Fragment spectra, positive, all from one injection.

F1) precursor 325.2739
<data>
<p Mz="69.0703" y="45" ion="C5H9+"/>
<p Mz="71.0859" y="43" ion="C5H11+"/>
<p Mz="81.0702" y="76" ion="C6H9+"/>
<p Mz="83.0858" y="48" ion="C6H11+"/>
<p Mz="93.0702" y="43" ion="C7H9+"/>
<p Mz="95.0858" y="81" ion="C7H11+"/>
<p Mz="107.0859" y="43" ion="C8H11+"/>
<p Mz="109.1016" y="62" ion="C8H13+"/>
<p Mz="277.2168" y="60"/>
<p Mz="295.2274" y="100"/>
</data>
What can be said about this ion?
Level 3: related to FA 18:2;O, with +C2H4 (+28.0313 Da). So [M+H]+ of C20H36O3. The scaffold is a hypothesis. Eluted at 4.9 min.

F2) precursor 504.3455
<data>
<p Mz="60.0813" y="7" ion="C3H10N+"/>
<p Mz="86.0967" y="44" ion="C5H12N+"/>
<p Mz="104.1073" y="100" ion="C5H14NO+"/>
<p Mz="105.1106" y="5"/>
<p Mz="125.0004" y="26" ion="C2H6O4P+"/>
<p Mz="177.0552" y="7" ion="C10H9O3+"/>
<p Mz="181.0266" y="14" ion="C5H10O5P+"/>
<p Mz="184.0741" y="32" ion="C5H15NO4P+"/>
<p Mz="240.1000" y="10" ion="C8H19NO5P+"/>
<p Mz="504.3456" y="29" ion="precursor"/>
</data>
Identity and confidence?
C26H51NO6P+; most likely C26H50NO6P as [M+H]+. No structure assigned. (p = 0.93). Eluted at 5.1 min.

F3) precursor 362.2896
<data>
<p Mz="67.0547" y="36" ion="C5H7+"/>
<p Mz="81.0702" y="60" ion="C6H9+"/>
<p Mz="93.0701" y="36" ion="C7H9+"/>
<p Mz="95.0858" y="47" ion="C7H11+"/>
<p Mz="107.0858" y="41" ion="C8H11+"/>
<p Mz="109.1016" y="50" ion="C8H13+"/>
<p Mz="121.1017" y="48"/>
<p Mz="135.1174" y="50" ion="C10H15+"/>
<p Mz="277.2167" y="100" ion="C18H29O2+ (loss of CH11NO3)"/>
<p Mz="295.2273" y="97" ion="C18H31O3+ (loss of CH9NO2)"/>
</data>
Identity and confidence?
C19H40NO5+; most likely C19H36O5 as [M+NH4]+. No structure assigned. (p = 0.98). Eluted at 4.7 min.

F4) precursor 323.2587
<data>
<p Mz="62.0605" y="71"/>
<p Mz="69.0703" y="61" ion="C5H9+"/>
<p Mz="81.0702" y="96" ion="C6H9+"/>
<p Mz="95.0493" y="78" ion="C6H7O+"/>
<p Mz="95.0857" y="100" ion="C7H11+"/>
<p Mz="109.1015" y="67" ion="C8H13+"/>
<p Mz="137.0968" y="80" ion="C9H13O+"/>
<p Mz="275.2010" y="75" ion="C18H27O2+ (loss of C2H8O)"/>
<p Mz="305.2480" y="66" ion="C20H33O2+ (loss of H2O)"/>
<p Mz="323.2584" y="91" ion="precursor"/>
</data>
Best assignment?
The ion is C20H35O3+. (p = 1.00). Eluted at 4.8 min.

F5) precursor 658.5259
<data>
<p Mz="67.0547" y="58" ion="C5H7+"/>
<p Mz="81.0702" y="83" ion="C6H9+"/>
<p Mz="89.0599" y="57"/>
<p Mz="93.0701" y="50" ion="C7H9+"/>
<p Mz="95.0858" y="70" ion="C7H11+"/>
<p Mz="107.0859" y="57" ion="C8H11+"/>
<p Mz="109.1016" y="60" ion="C8H13+"/>
<p Mz="121.1016" y="80"/>
<p Mz="135.1174" y="100" ion="C10H15+"/>
<p Mz="277.2167" y="89" ion="C18H29O2+"/>
</data>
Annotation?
The ion is C37H72NO8+. (p = 0.94). Eluted at 5.5 min.

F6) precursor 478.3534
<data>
<p Mz="90.0551" y="10"/>
<p Mz="95.0857" y="9" ion="C7H11+"/>
<p Mz="109.1016" y="13" ion="C8H13+"/>
<p Mz="125.0967" y="10" ion="C8H13O+"/>
<p Mz="133.1018" y="12" ion="C10H13+"/>
<p Mz="143.1072" y="19" ion="C8H15O2+"/>
<p Mz="151.0758" y="58" ion="C9H11O2+"/>
<p Mz="191.1075" y="100" ion="C12H15O2+"/>
<p Mz="192.1107" y="13"/>
<p Mz="201.1647" y="9" ion="C15H21+"/>
</data>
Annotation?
C28H48NO5+; most likely C28H44O5 as [M+NH4]+. No structure assigned. (p = 0.99). Eluted at 4.8 min.

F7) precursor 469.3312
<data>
<p Mz="95.0857" y="100" ion="C7H11+"/>
<p Mz="107.0859" y="52" ion="C8H11+"/>
<p Mz="109.1016" y="58" ion="C8H13+"/>
<p Mz="111.0808" y="41" ion="C7H11O+"/>
<p Mz="121.1017" y="49"/>
<p Mz="135.1175" y="49" ion="C10H15+"/>
<p Mz="147.1174" y="41" ion="C11H15+"/>
<p Mz="149.0966" y="51" ion="C10H13O+"/>
<p Mz="149.1330" y="43" ion="C11H17+"/>
<p Mz="159.1172" y="56" ion="C12H15+"/>
</data>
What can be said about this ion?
The ion is C30H45O4+. Class: Prenol lipids. (p = 1.00). Eluted at 4.7 min.

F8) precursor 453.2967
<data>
<p Mz="81.0702" y="29" ion="C6H9+"/>
<p Mz="109.1017" y="27" ion="C8H13+"/>
<p Mz="110.0604" y="32" ion="C6H8NO+"/>
<p Mz="180.1387" y="29" ion="C11H18NO+"/>
<p Mz="304.2277" y="34" ion="C19H30NO2+"/>
<p Mz="348.2539" y="39" ion="C21H34NO3+"/>
<p Mz="366.2643" y="49" ion="C21H36NO4+ (loss of C3H5NO2)"/>
<p Mz="377.2807" y="100" ion="C22H37N2O3+ (loss of C2H4O3)"/>
<p Mz="378.2841" y="26"/>
<p Mz="407.2915" y="34" ion="C23H39N2O4+ (loss of CH2O2)"/>
</data>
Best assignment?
Tentative composition C24H41N2O6+. (p = 0.80). Eluted at 5.9 min.

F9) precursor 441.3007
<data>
<p Mz="69.0703" y="51" ion="C5H9+"/>
<p Mz="81.0702" y="100" ion="C6H9+"/>
<p Mz="89.0599" y="31"/>
<p Mz="95.0858" y="85" ion="C7H11+"/>
<p Mz="107.0859" y="41" ion="C8H11+"/>
<p Mz="109.1016" y="62" ion="C8H13+"/>
<p Mz="121.1017" y="43"/>
<p Mz="135.1174" y="34" ion="C10H15+"/>
<p Mz="149.1330" y="30" ion="C11H17+"/>
<p Mz="165.0915" y="46" ion="C10H13O2+"/>
</data>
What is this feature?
The ion is C28H41O4+. (p = 0.94). Eluted at 5.3 min.

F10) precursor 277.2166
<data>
<p Mz="67.0547" y="53" ion="C5H7+"/>
<p Mz="81.0702" y="80" ion="C6H9+"/>
<p Mz="91.0544" y="61" ion="C7H7+"/>
<p Mz="93.0701" y="62" ion="C7H9+"/>
<p Mz="95.0857" y="77" ion="C7H11+"/>
<p Mz="105.0702" y="51" ion="C8H9+"/>
<p Mz="121.1017" y="59"/>
<p Mz="135.1175" y="51" ion="C10H15+"/>
<p Mz="233.1330" y="54"/>
<p Mz="277.2168" y="100" ion="precursor"/>
</data>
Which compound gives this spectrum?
C18H28O2, seen as [M+H]+: FA 18:4. Eluted at 4.9 min.

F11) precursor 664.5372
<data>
<p Mz="67.0547" y="18" ion="C5H7+"/>
<p Mz="81.0702" y="33" ion="C6H9+"/>
<p Mz="95.0857" y="34" ion="C7H11+"/>
<p Mz="109.1016" y="26" ion="C8H13+"/>
<p Mz="123.1173" y="15" ion="C9H15+"/>
<p Mz="261.2218" y="24" ion="C18H29O+"/>
<p Mz="279.2324" y="100" ion="C18H31O2+"/>
<p Mz="280.2358" y="21"/>
<p Mz="297.2430" y="66" ion="C18H33O3+"/>
<p Mz="298.2462" y="14"/>
</data>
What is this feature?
C36H74NO9+; most likely C36H70O9 as [M+NH4]+. No structure assigned. (p = 0.94). Eluted at 4.9 min.

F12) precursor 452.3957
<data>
<p Mz="57.0704" y="27" ion="C4H9+"/>
<p Mz="70.0655" y="25"/>
<p Mz="71.0859" y="34" ion="C5H11+"/>
<p Mz="81.0701" y="18" ion="C6H9+"/>
<p Mz="85.1014" y="20" ion="C6H13+"/>
<p Mz="89.0599" y="100"/>
<p Mz="95.0857" y="16" ion="C7H11+"/>
<p Mz="133.0865" y="50"/>
<p Mz="165.0914" y="18" ion="C10H13O2+"/>
<p Mz="239.1492" y="20" ion="C10H23O6+"/>
</data>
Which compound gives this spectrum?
The ion is C24H54NO6+. (p = 1.00). Eluted at 5.7 min.

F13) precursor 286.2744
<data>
<p Mz="57.0704" y="8" ion="C4H9+"/>
<p Mz="58.0657" y="8" ion="C3H8N+"/>
<p Mz="62.0606" y="100" ion="C2H8NO+"/>
<p Mz="71.0860" y="6" ion="C5H11+"/>
<p Mz="76.0761" y="25" ion="C3H10NO+"/>
<p Mz="81.0702" y="8" ion="C6H9+"/>
<p Mz="95.0858" y="7" ion="C7H11+"/>
<p Mz="109.1016" y="6" ion="C8H13+"/>
<p Mz="269.2479" y="12" ion="C17H33O2+ (loss of NH3)"/>
<p Mz="286.2747" y="18" ion="precursor"/>
</data>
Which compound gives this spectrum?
NAE 15:0, C17H35NO2, [M+H]+; N-acylethanolamine by its class-specific fragments. Eluted at 5.4 min.

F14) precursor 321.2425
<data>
<p Mz="69.0703" y="41" ion="C5H9+"/>
<p Mz="81.0702" y="31" ion="C6H9+"/>
<p Mz="83.0858" y="39" ion="C6H11+"/>
<p Mz="95.0857" y="34" ion="C7H11+"/>
<p Mz="97.1014" y="46" ion="C7H13+"/>
<p Mz="109.1015" y="25" ion="C8H13+"/>
<p Mz="151.1122" y="43" ion="C10H15O+"/>
<p Mz="245.2268" y="23" ion="C18H29+ (loss of C2H4O3)"/>
<p Mz="263.2374" y="22" ion="C18H31O+ (loss of C2H2O2)"/>
<p Mz="321.2429" y="100" ion="precursor"/>
</data>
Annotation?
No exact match. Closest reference: bempedoic acid, CC(C)(CCCCCC(O)CCCCCC(C)(C)C(=O)O)C(=O)O ([M+H-2H2O]+ 309.2424), shifted by +12.0000 (+C). Ion formula C20H33O3+. The scaffold is a hypothesis. Eluted at 5.2 min.

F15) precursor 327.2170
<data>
<p Mz="67.0547" y="35" ion="C5H7+"/>
<p Mz="81.0702" y="52" ion="C6H9+"/>
<p Mz="93.0701" y="38" ion="C7H9+"/>
<p Mz="95.0857" y="45" ion="C7H11+"/>
<p Mz="121.1016" y="69"/>
<p Mz="135.1174" y="54" ion="C10H15+"/>
<p Mz="137.0604" y="100" ion="C8H9O2+"/>
<p Mz="277.1804" y="77" ion="C17H25O3+ (loss of CH6O2)"/>
<p Mz="277.2166" y="77"/>
<p Mz="293.2115" y="43"/>
</data>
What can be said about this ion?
C18H31O5+; most likely C18H30O5 as [M+H]+. No structure assigned. (p = 0.83). Eluted at 5.0 min.

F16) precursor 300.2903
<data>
<p Mz="81.0694" y="9" ion="C6H9+"/>
<p Mz="93.0693" y="8" ion="C7H9+"/>
<p Mz="95.0850" y="11" ion="C7H11+"/>
<p Mz="109.1008" y="7" ion="C8H13+"/>
<p Mz="135.1174" y="8" ion="C10H15+"/>
<p Mz="252.2690" y="15" ion="C17H34N+ (loss of CH4O2)"/>
<p Mz="254.1989" y="12"/>
<p Mz="264.2690" y="10" ion="C18H34N+ (loss of 2 H2O)"/>
<p Mz="282.2797" y="100" ion="C18H36NO+ (loss of H2O)"/>
<p Mz="283.2831" y="22"/>
</data>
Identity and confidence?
C18H38NO2+; most likely C18H37NO2 as [M+H]+. No structure assigned. (p = 1.00). Eluted at 5.0 min.
Possible structures for C18H37NO2 [M+H]+ (probability): 5-dodecyl-2-(hydroxymethyl)piperidin-3-ol, CCCCCCCCCCCCC1CNC(CO)C(O)C1 0.05 | 6-dodecyl-2-(hydroxymethyl)piperidin-3-ol, CCCCCCCCCCCCC1CCC(O)C(CO)N1 0.03 | 5-hydroxy,3E-sphingosine, CCCCCCCCCCCCCC(O)C=CC(N)CO 0.03 | not listed 0.89

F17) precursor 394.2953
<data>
<p Mz="60.0813" y="21" ion="C3H10N+"/>
<p Mz="67.0547" y="8" ion="C5H7+"/>
<p Mz="81.0702" y="13" ion="C6H9+"/>
<p Mz="85.0287" y="100" ion="C4H5O2+"/>
<p Mz="93.0701" y="12" ion="C7H9+"/>
<p Mz="95.0857" y="11" ion="C7H11+"/>
<p Mz="107.0859" y="11" ion="C8H11+"/>
<p Mz="115.0870" y="13"/>
<p Mz="121.1017" y="11"/>
<p Mz="394.2958" y="60" ion="precursor"/>
</data>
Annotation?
The ion is C23H40NO4+. Class: Fatty Acyls. (p = 1.00). Eluted at 4.9 min.

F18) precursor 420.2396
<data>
<p Mz="81.0702" y="47" ion="C6H9+"/>
<p Mz="95.0858" y="58" ion="C7H11+"/>
<p Mz="105.0703" y="31" ion="C8H9+"/>
<p Mz="107.0859" y="36" ion="C8H11+"/>
<p Mz="109.1016" y="37" ion="C8H13+"/>
<p Mz="121.1017" y="31"/>
<p Mz="159.1172" y="31" ion="C12H15+"/>
<p Mz="184.0976" y="100" ion="C9H14NO3+"/>
<p Mz="201.1647" y="31" ion="C15H21+"/>
<p Mz="402.2282" y="71" ion="C23H32NO5+ (loss of H2O)"/>
</data>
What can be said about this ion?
Level 4: C23H33NO6 | [M+H]+. Eluted at 4.8 min.

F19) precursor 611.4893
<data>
<p Mz="67.0547" y="51" ion="C5H7+"/>
<p Mz="81.0702" y="100" ion="C6H9+"/>
<p Mz="95.0857" y="91" ion="C7H11+"/>
<p Mz="109.1016" y="60" ion="C8H13+"/>
<p Mz="121.1016" y="39"/>
<p Mz="123.1173" y="37" ion="C9H15+"/>
<p Mz="135.1174" y="30" ion="C10H15+"/>
<p Mz="261.2217" y="34" ion="C18H29O+"/>
<p Mz="279.2323" y="99" ion="C18H31O2+"/>
<p Mz="297.2428" y="34" ion="C18H33O3+"/>
</data>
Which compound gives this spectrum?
Tentative composition C36H67O7+. (p = 0.77). Eluted at 5.5 min.
Possible structures for C36H68O8 [M+H-H2O]+ (probability): CCCCCC=CCC(O)C(O)CCCCCCCC(=O)OC(CCCCCCCC(=O)O)C(O)CCCCCCCCO (in silico) 0.07 | CCCCCC=CCC(O)C(O)CCCCCCCC(=O)OC(CCCCCCCC(=O)O)C(O)CC(O)CCCCCC (in silico) 0.06 | not listed 0.87

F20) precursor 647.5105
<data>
<p Mz="67.0547" y="19" ion="C5H7+"/>
<p Mz="81.0701" y="39" ion="C6H9+"/>
<p Mz="95.0857" y="44" ion="C7H11+"/>
<p Mz="109.1015" y="29" ion="C8H13+"/>
<p Mz="121.1016" y="14"/>
<p Mz="123.1172" y="18" ion="C9H15+"/>
<p Mz="261.2217" y="27" ion="C18H29O+"/>
<p Mz="279.2323" y="100" ion="C18H31O2+"/>
<p Mz="280.2357" y="21"/>
<p Mz="297.2429" y="48" ion="C18H33O3+"/>
</data>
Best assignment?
The ion is C36H71O9+. Another ion of the same compound would help confirm this. (p = 0.95). Eluted at 4.9 min.

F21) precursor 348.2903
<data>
<p Mz="62.0605" y="100" ion="C2H8NO+"/>
<p Mz="67.0547" y="19" ion="C5H7+"/>
<p Mz="81.0701" y="21" ion="C6H9+"/>
<p Mz="93.0701" y="19" ion="C7H9+"/>
<p Mz="95.0857" y="23" ion="C7H11+"/>
<p Mz="121.1016" y="18"/>
<p Mz="123.0809" y="37" ion="C8H11O+"/>
<p Mz="133.1017" y="18" ion="C10H13+"/>
<p Mz="179.1436" y="53" ion="C12H19O+"/>
<p Mz="293.2115" y="24"/>
</data>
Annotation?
NAE 20:4, C22H37NO2, [M+H]+; N-acylethanolamine by its class-specific fragments. Eluted at 5.4 min.

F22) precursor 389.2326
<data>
<p Mz="81.0702" y="67" ion="C6H9+"/>
<p Mz="93.0701" y="36" ion="C7H9+"/>
<p Mz="95.0857" y="95" ion="C7H11+"/>
<p Mz="107.0859" y="44" ion="C8H11+"/>
<p Mz="109.1016" y="60" ion="C8H13+"/>
<p Mz="121.1016" y="28"/>
<p Mz="123.1173" y="53" ion="C9H15+"/>
<p Mz="151.1122" y="29" ion="C10H15O+"/>
<p Mz="167.0707" y="100" ion="C9H11O3+"/>
<p Mz="187.1488" y="29" ion="C14H19+"/>
</data>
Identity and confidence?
Level 4: C23H33O5+. Eluted at 5.1 min.

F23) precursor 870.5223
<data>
<p Mz="69.0339" y="9" ion="C4H5O+"/>
<p Mz="81.0338" y="18" ion="C5H5O+"/>
<p Mz="85.0287" y="15" ion="C4H5O2+"/>
<p Mz="97.0287" y="28" ion="C5H5O2+"/>
<p Mz="109.0288" y="100" ion="C6H5O2+"/>
<p Mz="127.0395" y="88" ion="C6H7O3+"/>
<p Mz="169.0500" y="19" ion="C8H9O4+"/>
<p Mz="187.0608" y="52" ion="C8H11O5+"/>
<p Mz="229.0710" y="12" ion="C10H13O6+"/>
<p Mz="247.0816" y="31" ion="C10H15O7+"/>
</data>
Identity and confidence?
C45H76NO15+; most likely C45H72O15 as [M+NH4]+. No structure assigned. (p = 0.90). Eluted at 4.7 min.

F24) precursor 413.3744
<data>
<p Mz="69.0703" y="7" ion="C5H9+"/>
<p Mz="72.0812" y="48" ion="C4H10N+"/>
<p Mz="81.0702" y="4" ion="C6H9+"/>
<p Mz="85.0286" y="11" ion="C4H5O2+"/>
<p Mz="86.0966" y="10" ion="C5H12N+"/>
<p Mz="90.0915" y="5" ion="C4H12NO+"/>
<p Mz="95.0857" y="5" ion="C7H11+"/>
<p Mz="104.1072" y="100" ion="C5H14NO+"/>
<p Mz="105.1106" y="6"/>
<p Mz="395.3640" y="8" ion="C24H47N2O2+ (loss of H2O)"/>
</data>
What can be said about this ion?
Formula C24H48N2O3 ([M+H]+), rings plus double bonds: 2. No structure assigned. Eluted at 5.5 min.

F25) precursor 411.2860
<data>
<p Mz="69.0703" y="28" ion="C5H9+"/>
<p Mz="72.0811" y="100" ion="C4H10N+"/>
<p Mz="81.0701" y="36" ion="C6H9+"/>
<p Mz="95.0857" y="31" ion="C7H11+"/>
<p Mz="109.1016" y="35" ion="C8H13+"/>
<p Mz="113.0002" y="21"/>
<p Mz="233.0812" y="27"/>
<p Mz="334.2382" y="21" ion="C20H32NO3+ (loss of C2H7NO2)"/>
<p Mz="363.2648" y="70" ion="C21H35N2O3+ (loss of CH4O2)"/>
<p Mz="411.2862" y="27" ion="precursor"/>
</data>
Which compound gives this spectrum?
Tentative composition C22H39N2O5+. (p = 0.69). Eluted at 5.7 min.

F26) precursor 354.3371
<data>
<p Mz="57.0704" y="47" ion="C4H9+"/>
<p Mz="69.0703" y="80" ion="C5H9+"/>
<p Mz="81.0702" y="72" ion="C6H9+"/>
<p Mz="83.0858" y="100" ion="C6H11+"/>
<p Mz="95.0857" y="89" ion="C7H11+"/>
<p Mz="97.1014" y="92" ion="C7H13+"/>
<p Mz="103.0756" y="100" ion="C5H11O2+"/>
<p Mz="109.1016" y="52" ion="C8H13+"/>
<p Mz="187.1125" y="70"/>
<p Mz="315.1960" y="79"/>
</data>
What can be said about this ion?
The ion is C22H44NO2+. (p = 1.00). Eluted at 5.7 min.

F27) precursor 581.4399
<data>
<p Mz="81.0702" y="7" ion="C6H9+"/>
<p Mz="93.0701" y="5" ion="C7H9+"/>
<p Mz="95.0857" y="8" ion="C7H11+"/>
<p Mz="107.0858" y="5" ion="C8H11+"/>
<p Mz="109.1015" y="6" ion="C8H13+"/>
<p Mz="127.0395" y="8" ion="C6H7O3+"/>
<p Mz="293.2091" y="8" ion="C16H30NaO3+"/>
<p Mz="311.2198" y="48" ion="C16H32NaO4+"/>
<p Mz="312.2232" y="9"/>
<p Mz="581.4396" y="100" ion="precursor"/>
</data>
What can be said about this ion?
C32H62NaO7+; most likely C32H62O7 as [M+Na]+. No structure assigned. (p = 0.96). Eluted at 5.2 min.

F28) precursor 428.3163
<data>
<p Mz="69.0703" y="6" ion="C5H9+"/>
<p Mz="72.0811" y="10" ion="C4H10N+"/>
<p Mz="81.0701" y="8" ion="C6H9+"/>
<p Mz="95.0857" y="8" ion="C7H11+"/>
<p Mz="104.1072" y="20" ion="C5H14NO+"/>
<p Mz="109.1015" y="6" ion="C8H13+"/>
<p Mz="120.0812" y="100" ion="C8H10N+"/>
<p Mz="121.0845" y="9"/>
<p Mz="166.0867" y="81" ion="C9H12NO2+"/>
<p Mz="167.0900" y="9"/>
</data>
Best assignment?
C27H42NO3+; most likely C27H41NO3 as [M+H]+. No structure assigned. Class: Carboxylic acids and derivatives. (p = 0.93). Eluted at 5.6 min.

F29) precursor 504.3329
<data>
<p Mz="81.0702" y="17" ion="C6H9+"/>
<p Mz="93.0701" y="9" ion="C7H9+"/>
<p Mz="95.0857" y="22" ion="C7H11+"/>
<p Mz="107.0858" y="12" ion="C8H11+"/>
<p Mz="109.1015" y="18" ion="C8H13+"/>
<p Mz="121.1016" y="10"/>
<p Mz="123.1173" y="12" ion="C9H15+"/>
<p Mz="135.1174" y="8" ion="C10H15+"/>
<p Mz="197.0818" y="100" ion="C10H13O4+"/>
<p Mz="198.0851" y="11"/>
</data>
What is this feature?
The ion is C29H46NO6+. (p = 0.92). Eluted at 5.6 min.

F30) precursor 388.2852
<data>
<p Mz="69.0703" y="15" ion="C5H9+"/>
<p Mz="81.0702" y="6" ion="C6H9+"/>
<p Mz="95.0857" y="7" ion="C7H11+"/>
<p Mz="208.0976" y="7" ion="C11H14NO3+"/>
<p Mz="264.1599" y="100" ion="C15H22NO3+"/>
<p Mz="265.1633" y="18"/>
<p Mz="304.2275" y="4" ion="C19H30NO2+ (loss of C5H8O)"/>
<p Mz="320.2226" y="18" ion="C19H30NO3+ (loss of C5H8)"/>
<p Mz="332.2226" y="12" ion="C20H30NO3+ (loss of C4H8)"/>
<p Mz="388.2869" y="8" ion="precursor"/>
</data>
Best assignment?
C24H38NO3+; most likely C24H37NO3 as [M+H]+. No structure assigned. (p = 0.97). Eluted at 5.5 min.

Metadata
Sample origin: Mus musculus
Acquired on: Q-Exactive
Study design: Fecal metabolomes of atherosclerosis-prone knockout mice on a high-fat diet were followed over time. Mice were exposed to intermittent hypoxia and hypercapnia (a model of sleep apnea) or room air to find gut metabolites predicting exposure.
Material: feces
Data set: assorted dataset
Repository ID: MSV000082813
